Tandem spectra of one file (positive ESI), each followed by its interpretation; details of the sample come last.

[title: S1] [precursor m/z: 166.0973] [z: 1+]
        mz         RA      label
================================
    83.060          7 C4H7N2+ loss of C4H5NO
    84.044          5 C4H6NO+ loss of C4H6N2
    84.960          9
   107.060          5 C6H7N2+ loss of C2H5NO
   124.087        100 C6H10N3+ loss of C2H2O
   125.071         10 C6H9N2O+ loss of C2H3N
   125.082          8
   148.087         11 C8H10N3+ loss of H2O
   149.071          3
   166.097         40 precursor
Call: Ion C8H12N3O+, likely [M+H]+ of C8H11N3O; structure open. Confidence 0.88. tR 549 s.
Ranked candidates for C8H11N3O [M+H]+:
  N-(2,5-dimethylpyrimidin-4-yl)acetamide, CC(=O)Nc1nc(C)ncc1C (in silico) (9%)
  CC(=O)Nc1cnc(C)nc1C (in silico) (4%)
  CC(=O)Nc1nc(C)cnc1C (in silico) (4%)
  not listed (83%)

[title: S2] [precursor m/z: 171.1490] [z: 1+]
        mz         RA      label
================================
    55.055          4    C4H7+
    59.061          6  C2H7N2+
    72.045         52 C3H6NO+ loss of C6H13N
    83.086         15 C6H11+ loss of C3H8N2O
    89.071         77 C3H9N2O+ loss of C6H10
   100.112         24 C6H14N+ loss of C3H5NO
   111.055          3
   130.061         63
   147.944          8
   148.977          3
   171.149        100 precursor
Call: Ion C9H19N2O+, likely [M+H]+ of C9H18N2O; structure open. Confidence 0.92. tR 550 s.

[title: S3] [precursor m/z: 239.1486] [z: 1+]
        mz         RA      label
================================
    73.029         11  C3H5O2+
    80.948         16
    82.945          4
    89.060        100  C4H9O2+
    91.926          4
   133.086         33 C6H13O3+
   195.123          4 C8H19O5+ loss of C2H4O
   239.150          5 precursor
Call: [M+H]+ of C10H22O6: pentaethylene glycol, OCCOCCOCCOCCOCCO, or an isomer much like it. Likely class: Organooxygen compounds. Confidence 0.91. tR 550 s.
Ranked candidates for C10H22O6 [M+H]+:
  pentaethylene glycol, OCCOCCOCCOCCOCCO (45%)
  not listed (55%)

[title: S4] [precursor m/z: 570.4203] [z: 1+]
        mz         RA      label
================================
    57.070         26    C4H9+
    71.086         28   C5H11+
    73.029         97  C3H5O2+
    73.065          4
    80.948         12
    85.101         25   C6H13+
    87.044          4
    89.060        100  C4H9O2+
    99.117          4   C7H15+
   117.091          3
   133.086         50 C6H13O3+
   177.112         18 C8H17O4+
   205.109          3
   321.389          3
   371.227         11 C16H35O9+
   525.405          4
Call: Ion C28H60NO10+, likely [M+NH4]+ of C28H56O10; structure open. Confidence 0.90. tR 550 s.
Ranked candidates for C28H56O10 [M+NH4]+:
  CCCCCCCCCCCC(=O)OCCOCCOCCOCCOCCOCCOCCOCCO (25%)
  not listed (75%)

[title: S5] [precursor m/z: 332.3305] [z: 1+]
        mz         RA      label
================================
    57.070          2
    58.065         17   C3H8N+
    80.948         19
    91.054         60    C7H7+
    91.928          2
   149.059          7
   186.799          2
   240.268         28 C16H34N+ loss of C7H8
   332.330        100 precursor
Call: [M]+ of C23H42N: Benzyl-dimethyl-tetradecylammonium, CCCCCCCCCCCCCC[N+](C)(C)Cc1ccccc1, or an isomer much like it. Likely class: Benzene and substituted derivatives. Confidence 0.93. tR 550 s.
Ranked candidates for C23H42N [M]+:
  Benzyl-dimethyl-tetradecylammonium, CCCCCCCCCCCCCC[N+](C)(C)Cc1ccccc1 (47%)
  not listed (53%)

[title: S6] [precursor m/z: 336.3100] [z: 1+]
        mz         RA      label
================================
    57.070         30    C4H9+
    71.086         24   C5H11+
    80.948         71
    81.103          5
    82.945         28
    85.101          8   C6H13+
    89.060        100
    90.976         11
   133.086         29
   151.096         67 C6H15O4+
   163.811          6
   319.284         13 C18H39O4+ loss of NH3
Call: [M+NH4]+ of C18H38O4: Triethylene Glycol Monododecyl Ether, CCCCCCCCCCCCOCCOCCOCCO, or an isomer much like it. Likely class: Organooxygen compounds. Confidence 0.93. tR 551 s.
Ranked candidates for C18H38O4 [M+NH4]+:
  Triethylene Glycol Monododecyl Ether, CCCCCCCCCCCCOCCOCCOCCO (38%)
  2-[2-[2-(10-methylundecoxy)ethoxy]ethoxy]ethanol, CC(C)CCCCCCCCCOCCOCCOCCO (3%)
  not listed (59%)

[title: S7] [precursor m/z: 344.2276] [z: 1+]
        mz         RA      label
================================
    80.948         34
    82.945         23
    89.060        100  C4H9O2+
    90.977         10
   133.086         59 C6H13O3+
   155.861          4
   177.112         21 C8H17O4+
   197.768          4
   296.178          4
   303.283          5
   327.200         21 C14H31O8+ loss of NH3
Call: [M+NH4]+ of C14H30O8: heptaethylene glycol, OCCOCCOCCOCCOCCOCCOCCO, or an isomer much like it. Likely class: Organooxygen compounds. Confidence 0.97. tR 553 s.
Ranked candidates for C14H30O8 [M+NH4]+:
  heptaethylene glycol, OCCOCCOCCOCCOCCOCCOCCO (49%)
  not listed (51%)

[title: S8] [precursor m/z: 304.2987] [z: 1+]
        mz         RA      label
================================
    56.939          2
    58.065         20   C3H8N+
    59.061          4
    68.908          2
    80.948         10
    90.977         16
    91.054         62    C7H7+
   101.071         24
   113.059          5
   212.237         28 C14H30N+ loss of C7H8
   235.209          3
   249.991          2
   304.299        100 precursor
Call: [M]+ of C21H38N: Benzododecinium, CCCCCCCCCCCC[N+](C)(C)Cc1ccccc1, or an isomer much like it. Likely class: Benzene and substituted derivatives. Confidence 0.97. tR 555 s.
Ranked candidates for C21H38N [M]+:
  Benzododecinium, CCCCCCCCCCCC[N+](C)(C)Cc1ccccc1 (49%)
  not listed (51%)

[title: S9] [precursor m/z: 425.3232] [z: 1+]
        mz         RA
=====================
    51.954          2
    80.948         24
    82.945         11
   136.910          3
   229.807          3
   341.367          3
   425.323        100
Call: Not annotated. tR 556 s.

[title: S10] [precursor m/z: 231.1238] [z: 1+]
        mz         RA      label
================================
    56.060          1
    58.065          1   C3H8N+
    82.065          2   C5H8N+
    83.060          2  C4H7N2+
   107.060          5  C6H7N2+
   124.087          3 C6H10N3+
   125.071          1 C6H9N2O+
   148.087         16 C8H10N3+ loss of C4H5NO
   149.071         19 C8H9N2O+ loss of C4H6N2
   149.082          2 C7H9N4+ loss of C5H6O
   150.066          5 C7H8N3O+ loss of C5H7N
   173.030          1
   184.890          1
   189.113         18 C10H13N4+ loss of C2H2O
   190.097         14 C10H12N3O+ loss of C2H3N
   190.113          2
   231.123        100 precursor
Call: Composition C12H15N4O+; not identified further. Confidence 1.00. tR 560 s.

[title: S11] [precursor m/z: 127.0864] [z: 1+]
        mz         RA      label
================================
    58.066         10 C3H8N+ loss of C3H3NO
    59.061         70 C2H7N2+ loss of C4H4O
    60.045          4 C2H6NO+ loss of C4H5N
    68.050         20 C4H6N+ loss of C2H5NO
    69.034         23 C4H5O+ loss of C2H6N2
    69.070          3 C5H9+ loss of CH2N2O
    81.034         17 C5H5O+ loss of CH6N2
    82.065         11 C5H8N+ loss of CH3NO
    84.044          8 C4H6NO+ loss of C2H5N
    84.056          2
    84.081          3
    85.040         57 C3H5N2O+ loss of C3H6
    85.076         46 C4H9N2+ loss of C2H2O
    86.060         12 C4H8NO+ loss of C2H3N
    86.096          7
    99.092         20 C5H11N2+ loss of CO
   109.028         51
   109.076          8 C6H9N2+ loss of H2O
   110.060         10 C6H8NO+ loss of NH3
   110.096          2
   127.087        100 precursor
Call: Ion C6H11N2O+, likely [M+H]+ of C6H10N2O; structure open. Confidence 0.92. tR 560 s.
Ranked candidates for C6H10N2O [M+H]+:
  2,4-dimethyl-4,5-dihydro-1H-pyrimidin-6-one, CC1=NC(C)CC(=O)N1 (32%)
  2,5-dimethyl-4,5-dihydro-1H-pyrimidin-6-one, CC1=NCC(C)C(=O)N1 (12%)
  2-methyl-1,4,5,6-tetrahydro-1,3-diazepin-7-one, CC1=NCCCC(=O)N1 (5%)
  not listed (51%)

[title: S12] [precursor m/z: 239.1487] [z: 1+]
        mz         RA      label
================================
    73.029         13  C3H5O2+
    80.948         24
    89.060        100  C4H9O2+
    90.977          4
   133.086         39 C6H13O3+
   195.123         11 C8H19O5+ loss of C2H4O
   239.150          4 precursor
Call: [M+H]+ of C10H22O6: pentaethylene glycol, OCCOCCOCCOCCOCCO, or an isomer much like it. Likely class: Organooxygen compounds. Confidence 0.91. tR 561 s.
Ranked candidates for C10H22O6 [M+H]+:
  pentaethylene glycol, OCCOCCOCCOCCOCCO (45%)
  not listed (55%)

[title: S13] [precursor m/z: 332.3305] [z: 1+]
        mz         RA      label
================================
    50.011          2
    58.066         14   C3H8N+
    80.948         32
    91.054         51    C7H7+
   149.060          6
   218.840          3
   240.268         31 C16H34N+ loss of C7H8
   332.331        100 precursor
Call: [M]+ of C23H42N: Benzyl-dimethyl-tetradecylammonium, CCCCCCCCCCCCCC[N+](C)(C)Cc1ccccc1, or an isomer much like it. Likely class: Benzene and substituted derivatives. Confidence 0.98. tR 561 s.
Ranked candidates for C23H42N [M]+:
  Benzyl-dimethyl-tetradecylammonium, CCCCCCCCCCCCCC[N+](C)(C)Cc1ccccc1 (50%)
  not listed (50%)

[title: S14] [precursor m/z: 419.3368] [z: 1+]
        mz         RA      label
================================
    57.070         62    C4H9+
    67.055         19    C5H7+
    69.070         18    C5H9+
    70.969          6
    71.086         34   C5H11+
    79.054         13    C6H7+
    80.948         43
    81.070         55    C6H9+
    82.945         18
    83.086          9   C6H11+
    85.101         11   C6H13+
    91.928          7
    93.070         30    C7H9+
    95.085         37   C7H11+
    97.101         11   C7H13+
   105.070         12    C8H9+
   107.085         14   C8H11+
   109.101         11   C8H13+
   121.101         33   C9H13+
   123.117         10   C9H15+
   127.112         15  C8H15O+
   135.116         55  C10H15+
   149.023         11
   149.133         13  C11H17+
   163.148         11  C12H19+
   171.139          8 C10H19O2+
   184.890         14
   200.958          8
   217.145         10
   231.041          7
   301.284          8
   329.284         12 C23H37O+ loss of H10O5
   347.294        100 C23H39O2+ loss of H8O4
   365.306         82 C23H41O3+ loss of 3 H2O
Call: Ion C23H47O6+, likely [M+H]+ of C23H46O6; structure open. Likely class: Fatty Acyls. Confidence 0.93. tR 562 s.
Ranked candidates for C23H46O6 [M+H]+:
  9,10,12,13-tetrahydroxytricosanoic acid, CCCCCCCCCCC(O)C(O)CC(O)C(O)CCCCCCCC(=O)O (11%)
  CCCCCCCC(O)C(O)CCC(O)C(O)CCCCCCCCCC(=O)O (in silico) (7%)
  not listed (82%)

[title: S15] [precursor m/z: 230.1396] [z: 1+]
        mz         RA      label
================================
    50.966          1
    57.963          1
    82.065          1   C5H8N+
   107.060          6  C6H7N2+
   124.087          1 C6H10N3+
   126.837          1
   148.087         21 C8H10N3+ loss of C4H6N2
   149.071          6
   162.997          2
   165.963          2
   172.087          2 C10H10N3+ loss of C2H6N2
   184.890          2
   189.113         16 C10H13N4+ loss of C2H3N
   190.098          5
   213.115          2
   230.140        100 precursor
Call: Composition C12H16N5+; not identified further. Confidence 0.94. tR 562 s.

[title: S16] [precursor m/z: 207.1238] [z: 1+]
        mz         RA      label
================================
    73.065          3
    80.948         68
    83.061         16  C4H7N2+
    84.045          3
    84.960          6
   115.964         40
   124.087         29 C6H10N3+ loss of C4H5NO
   125.071          4
   133.975         15
   148.087         31 C8H10N3+ loss of C2H5NO
   149.071         13 C8H9N2O+ loss of C2H6N2
   165.113        100 C8H13N4+ loss of C2H2O
   165.991          3
   166.098         46 C8H12N3O+ loss of C2H3N
   190.098         15 C10H12N3O+ loss of NH3
   207.124         42 precursor
Call: Composition C10H15N4O+; not identified further. Confidence 1.00. tR 563 s.

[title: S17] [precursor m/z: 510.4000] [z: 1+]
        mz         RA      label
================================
    57.070         31    C4H9+
    71.086         36   C5H11+
    73.029         65  C3H5O2+
    80.948         56
    85.101         28   C6H13+
    89.060        100  C4H9O2+
    91.927          8
   133.086         85 C6H13O3+
   177.112         28 C8H17O4+
   235.766          7
   283.175         51 C12H27O7+
Call: Ion C26H56NO8+, likely [M+NH4]+ of C26H52O8; structure open. Likely class: Carboxylic acids and derivatives. Confidence 0.97. tR 563 s.
Ranked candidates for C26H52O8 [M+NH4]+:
  CCCCCCCCCCCCCOCCOCCOCCOCCOCCOCCOC=O (in silico) (5%)
  CCCCCCCCCCCCCC(=O)OCCOCCOCCOCCOCCOCCO (5%)
  not listed (90%)

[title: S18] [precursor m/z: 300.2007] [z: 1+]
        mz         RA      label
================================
    80.948         14
    82.945          7
    89.060        100 C4H9O2+ (piece *CCOCCO)
   133.086         60 C6H13O3+ (piece *CCOCCOCCO)
   177.113          8
   184.889         16
   283.175         48 C12H27O7+ loss of NH3
Call: Hexaethylene glycol, OCCOCCOCCOCCOCCOCCO; C12H26O7, [M+NH4]+. No standard was run. Likely class: Organooxygen compounds. Confidence 0.92. tR 566 s.
Ranked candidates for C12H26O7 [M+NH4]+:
  Hexaethylene glycol, OCCOCCOCCOCCOCCOCCO (92%)
  not listed (8%)

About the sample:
Mass spectrometer: Q Exactive
Method: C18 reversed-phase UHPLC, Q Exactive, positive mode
Run type: blank
Title: EMP 500 Metabolomics
Keywords: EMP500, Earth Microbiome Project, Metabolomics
